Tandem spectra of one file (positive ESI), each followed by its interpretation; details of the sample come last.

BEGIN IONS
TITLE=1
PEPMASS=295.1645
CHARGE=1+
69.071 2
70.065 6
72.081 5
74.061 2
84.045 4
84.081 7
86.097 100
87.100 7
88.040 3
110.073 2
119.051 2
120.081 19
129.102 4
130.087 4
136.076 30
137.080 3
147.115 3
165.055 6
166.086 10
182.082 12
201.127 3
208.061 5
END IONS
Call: [M+H]+ of C15H22N2O4: H-Leu-Tyr-OH, CC(C)CC(N)C(=O)NC(Cc1ccc(O)cc1)C(=O)O, or an isomer much like it. Class: Carboxylic acids and derivatives. Observed at 1.5 min.
Chance of each structure for C15H22N2O4 [M+H]+: H-Leu-Tyr-OH, CC(C)CC(N)C(=O)NC(Cc1ccc(O)cc1)C(=O)O 46%; Ile-Tyr, CCC(C)C(N)C(=O)NC(Cc1ccc(O)cc1)C(=O)O 7%; none of these 47%
Fragment ions: 208.061 C10H10NO4+; 182.082 C9H12NO3+; 166.086 C9H12NO2+; 165.055 C9H9O3+; 136.076 C8H10NO+; 120.081 C8H10N+; 86.097 C5H12N+; 84.081 C5H10N+; 84.045 C4H6NO+; 72.081 C4H10N+; 70.065 C4H8N+

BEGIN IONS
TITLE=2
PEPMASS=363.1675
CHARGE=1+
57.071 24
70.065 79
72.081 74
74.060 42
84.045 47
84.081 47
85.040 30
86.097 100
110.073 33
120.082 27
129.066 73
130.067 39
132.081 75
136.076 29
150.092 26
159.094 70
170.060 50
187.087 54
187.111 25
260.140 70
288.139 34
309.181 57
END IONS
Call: Ion C17H23N4O5+, likely [M+H]+ of C17H22N4O5; structure open. Observed at 1.6 min.
Fragment ions: 260.140 C14H18N3O2+; 187.087 C11H11N2O+; 170.060 C11H8NO+; 150.092 C9H12NO+; 136.076 C8H10NO+; 132.081 C9H10N+; 129.066 C5H9N2O2+; 86.097 C5H12N+; 85.040 C3H5N2O+; 84.081 C5H10N+; 84.045 C4H6NO+; 74.060 C3H8NO+; 72.081 C4H10N+; 70.065 C4H8N+; 57.071 C4H9+

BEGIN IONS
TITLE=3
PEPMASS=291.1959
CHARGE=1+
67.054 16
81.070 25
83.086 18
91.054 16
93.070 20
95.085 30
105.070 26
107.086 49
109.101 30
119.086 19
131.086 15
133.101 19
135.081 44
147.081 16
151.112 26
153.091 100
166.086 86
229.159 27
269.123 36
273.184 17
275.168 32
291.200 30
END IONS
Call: Composition C18H27O3+; not identified further. Observed at 3.1 min.
Chance of each structure for C18H26O3 [M+H]+: 15,16-bisnor-13-oxo-8(17),11Elabdadien-19-oic acid, C=C1CCC2C(C)(C(=O)O)CCCC2(C)C1C=CC(C)=O 7%; CC(C=CC1(O)C(C)=C(C(C)C)C(=O)CC1(C)C)=CC=O 7%; oxabolone, CC12CCC3C4CCC(=O)C(O)=C4CCC3C1CCC2O 4%; none of these 82%
Fragment ions: 273.184 C18H25O2+; 229.159 C16H21O+; 153.091 C9H13O2+; 151.112 C10H15O+; 147.081 C10H11O+; 135.081 C9H11O+; 133.101 C10H13+; 131.086 C10H11+; 119.086 C9H11+; 109.101 C8H13+; 107.086 C8H11+; 105.070 C8H9+; 95.085 C7H11+; 93.070 C7H9+; 91.054 C7H7+; 83.086 C6H11+; 81.070 C6H9+; 67.054 C5H7+

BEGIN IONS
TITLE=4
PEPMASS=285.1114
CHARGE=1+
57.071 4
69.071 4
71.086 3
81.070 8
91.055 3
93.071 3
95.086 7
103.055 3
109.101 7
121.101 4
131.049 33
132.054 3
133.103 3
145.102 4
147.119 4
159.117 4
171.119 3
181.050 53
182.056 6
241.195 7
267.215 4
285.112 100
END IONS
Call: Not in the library, but it fragments like 5-hydroxy-7-methoxy-2-phenyl-2,3-dihydrochromen-4-one (COc1cc(O)c2c(c1)OC(c1ccccc1)CC2=O) offset by +14.0157 = +CH2. (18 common, 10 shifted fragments) Likely C17H16O4, observed as [M+H]+. Probably one more CH2 (methylated form or homolog); the site is not known. The scaffold is a hypothesis. Observed at 5.1 min.
Fragment ions: 285.112 C17H17O4+ precursor; 181.050 C9H9O4+; 145.102 C11H13+; 131.049 C9H7O+; 121.101 C9H13+; 95.086 C7H11+; 93.071 C7H9+; 91.055 C7H7+; 81.070 C6H9+; 69.071 C5H9+

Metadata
Species: Mus musculus
MS platform: Q-Exactive
Preparation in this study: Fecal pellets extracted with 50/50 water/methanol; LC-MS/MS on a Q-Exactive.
Run details: material: feces; treatment: room air control; genotype: LDLR knockout; time: collection 10; cage: 7; extract: 50/50 water/methanol; medium: high-fat diet; latitude and longitude as deposited: 32.84 N, 117.26 W; dose: 6 weeks; setting: On counter
Title: Mouse Fecal Metabolites
